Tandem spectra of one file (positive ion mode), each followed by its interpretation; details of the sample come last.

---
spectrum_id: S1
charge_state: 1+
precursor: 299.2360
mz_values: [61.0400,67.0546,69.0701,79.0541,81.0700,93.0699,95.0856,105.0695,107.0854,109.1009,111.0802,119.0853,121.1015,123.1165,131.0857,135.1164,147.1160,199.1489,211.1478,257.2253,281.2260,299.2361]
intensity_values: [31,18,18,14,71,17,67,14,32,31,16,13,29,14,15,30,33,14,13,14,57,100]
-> The ion is C21H31O+. Class: Steroids and steroid derivatives. Observed at 4.7 min.
Annotated peaks: m/z 67.0546 C5H7+; m/z 69.0701 C5H9+; m/z 79.0541 C6H7+; m/z 81.0700 C6H9+; m/z 93.0699 C7H9+; m/z 95.0856 C7H11+; m/z 105.0695 C8H9+ (C13H22O lost); m/z 107.0854 C8H11+ (C13H20O lost); m/z 109.1009 C8H13+ (C13H18O lost); m/z 111.0802 C7H11O+ (C14H20 lost); m/z 119.0853 C9H11+ (C12H20O lost); m/z 121.1015 C9H13+ (C12H18O lost); m/z 123.1165 C9H15+ (C12H16O lost); m/z 131.0857 C10H11+ (C11H20O lost); m/z 135.1164 C10H15+ (C11H16O lost); m/z 147.1160 C11H15+ (C10H16O lost); m/z 199.1489 C15H19+ (C6H12O lost); m/z 211.1478 C16H19+ (C5H12O lost); m/z 257.2253 C19H29+ (C2H2O lost); m/z 281.2260 C21H29+ (H2O lost); m/z 299.2361 C21H31O+ (precursor)

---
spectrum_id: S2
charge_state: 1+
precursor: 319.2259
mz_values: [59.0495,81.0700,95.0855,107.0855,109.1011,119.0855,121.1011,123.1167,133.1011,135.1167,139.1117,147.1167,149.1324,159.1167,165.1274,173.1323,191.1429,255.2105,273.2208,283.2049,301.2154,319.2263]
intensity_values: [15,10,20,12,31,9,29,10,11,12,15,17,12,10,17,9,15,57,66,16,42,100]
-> The ion is C20H31O3+. Observed at 4.7 min.
Annotated peaks: m/z 59.0495 C3H7O+; m/z 81.0700 C6H9+; m/z 95.0855 C7H11+; m/z 107.0855 C8H11+; m/z 109.1011 C8H13+; m/z 119.0855 C9H11+; m/z 121.1011 C9H13+ (C11H18O3 lost); m/z 123.1167 C9H15+ (C11H16O3 lost); m/z 133.1011 C10H13+ (C10H18O3 lost); m/z 135.1167 C10H15+ (C10H16O3 lost); m/z 139.1117 C9H15O+ (C11H16O2 lost); m/z 147.1167 C11H15+ (C9H16O3 lost); m/z 149.1324 C11H17+ (C9H14O3 lost); m/z 159.1167 C12H15+ (C8H16O3 lost); m/z 165.1274 C11H17O+ (C9H14O2 lost); m/z 173.1323 C13H17+ (C7H14O3 lost); m/z 191.1429 C13H19O+ (C7H12O2 lost); m/z 255.2105 C19H27+ (CH2O2 + H2O lost); m/z 273.2208 C19H29O+ (CH2O2 lost); m/z 283.2049 C20H27O+ (2 H2O lost); m/z 301.2154 C20H29O2+ (H2O lost); m/z 319.2263 C20H31O3+ (precursor)

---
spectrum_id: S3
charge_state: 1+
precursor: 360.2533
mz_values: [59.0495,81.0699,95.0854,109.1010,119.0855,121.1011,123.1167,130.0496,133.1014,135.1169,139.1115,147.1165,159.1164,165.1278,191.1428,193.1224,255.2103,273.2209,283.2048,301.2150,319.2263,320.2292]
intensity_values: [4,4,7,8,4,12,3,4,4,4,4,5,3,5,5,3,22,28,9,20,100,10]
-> The ion is C22H34NO3+. Observed at 4.8 min.
Annotated peaks: m/z 59.0495 C3H7O+; m/z 81.0699 C6H9+; m/z 95.0854 C7H11+; m/z 109.1010 C8H13+; m/z 121.1011 C9H13+; m/z 130.0496 C5H8NO3+; m/z 147.1165 C11H15+; m/z 165.1278 C11H17O+ (C11H17NO2 lost); m/z 191.1428 C13H19O+ (C9H15NO2 lost); m/z 255.2103 C19H27+ (C3H7NO3 lost); m/z 273.2209 C19H29O+ (C3H5NO2 lost); m/z 283.2048 C20H27O+ (C2H7NO2 lost); m/z 301.2150 C20H29O2+ (C2H5NO lost); m/z 319.2263 C20H31O3+ (C2H3N lost)

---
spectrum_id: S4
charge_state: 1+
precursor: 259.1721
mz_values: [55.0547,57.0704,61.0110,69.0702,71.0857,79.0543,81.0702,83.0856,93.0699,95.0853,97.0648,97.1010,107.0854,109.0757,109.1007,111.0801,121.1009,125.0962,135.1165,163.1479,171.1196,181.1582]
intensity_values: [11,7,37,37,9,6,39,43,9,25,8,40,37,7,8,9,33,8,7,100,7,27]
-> Level 4: C14H27O2S+. Observed at 4.8 min.
Annotated peaks: m/z 55.0547 C4H7+; m/z 57.0704 C4H9+; m/z 61.0110 C2H5S+ (C12H22O2 lost); m/z 69.0702 C5H9+ (C9H18O2S lost); m/z 71.0857 C5H11+ (C9H16O2S lost); m/z 79.0543 C6H7+ (C8H20O2S lost); m/z 81.0702 C6H9+ (C8H18O2S lost); m/z 83.0856 C6H11+ (C8H16O2S lost); m/z 93.0699 C7H9+ (C7H18O2S lost); m/z 95.0853 C7H11+ (C7H16O2S lost); m/z 97.0648 C6H9O+ (C8H18OS lost); m/z 97.1010 C7H13+ (C7H14O2S lost); m/z 107.0854 C8H11+ (C6H16O2S lost); m/z 109.1007 C8H13+ (C6H14O2S lost); m/z 111.0801 C7H11O+ (C7H16OS lost); m/z 121.1009 C9H13+ (C5H14O2S lost); m/z 125.0962 C8H13O+ (C6H14OS lost); m/z 135.1165 C10H15+ (C4H12O2S lost); m/z 163.1479 C12H19+ (C2H8O2S lost); m/z 171.1196 C10H19S+ (C4H8O2 lost); m/z 181.1582 C12H21O+ (C2H6OS lost)

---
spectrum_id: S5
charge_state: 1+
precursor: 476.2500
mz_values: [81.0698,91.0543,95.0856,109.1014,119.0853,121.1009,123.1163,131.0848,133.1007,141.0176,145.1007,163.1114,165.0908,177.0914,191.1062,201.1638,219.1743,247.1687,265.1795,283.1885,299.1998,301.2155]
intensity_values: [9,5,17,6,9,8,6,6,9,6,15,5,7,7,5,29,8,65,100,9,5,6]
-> C22H38NO10+; most likely C22H34O10 as [M+NH4]+. No structure assigned. Observed at 4.8 min.
Annotated peaks: m/z 81.0698 C6H9+; m/z 91.0543 C7H7+; m/z 95.0856 C7H11+; m/z 109.1014 C8H13+; m/z 119.0853 C9H11+; m/z 121.1009 C9H13+; m/z 123.1163 C9H15+; m/z 131.0848 C10H11+; m/z 133.1007 C10H13+; m/z 141.0176 C6H5O4+; m/z 145.1007 C11H13+; m/z 163.1114 C11H15O+; m/z 165.0908 C10H13O2+; m/z 177.0914 C11H13O2+; m/z 191.1062 C12H15O2+; m/z 201.1638 C15H21+; m/z 219.1743 C15H23O+; m/z 247.1687 C16H23O2+; m/z 265.1795 C16H25O3+; m/z 299.1998 C20H27O2+ (C2H11NO8 lost); m/z 301.2155 C20H29O2+ (C2H9NO8 lost)

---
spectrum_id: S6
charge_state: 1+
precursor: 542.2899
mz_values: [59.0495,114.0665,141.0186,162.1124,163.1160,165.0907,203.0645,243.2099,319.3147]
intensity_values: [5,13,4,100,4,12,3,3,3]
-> Unassigned. Observed at 4.9 min.

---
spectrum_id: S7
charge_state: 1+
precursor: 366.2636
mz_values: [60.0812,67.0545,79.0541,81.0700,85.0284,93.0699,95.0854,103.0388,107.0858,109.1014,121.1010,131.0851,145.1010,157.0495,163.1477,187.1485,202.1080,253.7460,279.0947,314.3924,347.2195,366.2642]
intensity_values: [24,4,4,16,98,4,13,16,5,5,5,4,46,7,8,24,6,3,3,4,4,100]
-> The ion is C21H36NO4+. Class: Fatty Acyls. Observed at 4.9 min.
Annotated peaks: m/z 60.0812 C3H10N+; m/z 67.0545 C5H7+; m/z 81.0700 C6H9+; m/z 85.0284 C4H5O2+; m/z 93.0699 C7H9+; m/z 95.0854 C7H11+; m/z 103.0388 C4H7O3+; m/z 107.0858 C8H11+; m/z 109.1014 C8H13+; m/z 121.1010 C9H13+; m/z 131.0851 C10H11+; m/z 145.1010 C11H13+; m/z 157.0495 C7H9O4+; m/z 163.1477 C12H19+; m/z 187.1485 C14H19+ (C7H17NO4 lost); m/z 202.1080 C9H16NO4+ (C12H20 lost); m/z 366.2642 C21H36NO4+ (precursor)

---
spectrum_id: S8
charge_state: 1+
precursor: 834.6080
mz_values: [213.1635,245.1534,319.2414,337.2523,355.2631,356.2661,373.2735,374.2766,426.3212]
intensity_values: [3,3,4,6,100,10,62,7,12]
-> The ion is C48H84NO10+. Observed at 4.9 min.
Annotated peaks: m/z 319.2414 C24H31+; m/z 337.2523 C24H33O+; m/z 355.2631 C24H35O2+; m/z 373.2735 C24H37O3+; m/z 426.3212 C24H44NO5+

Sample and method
Organism: Homo sapiens
Instrument: Q Exactive
Preparation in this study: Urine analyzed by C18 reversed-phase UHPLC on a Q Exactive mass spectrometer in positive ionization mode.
Clinical group: type 1 diabetes
Method: C18 RP-UHPLC positive mode, Q Exactive
Material: urine
Study: SEED Grants - - Urine
Repository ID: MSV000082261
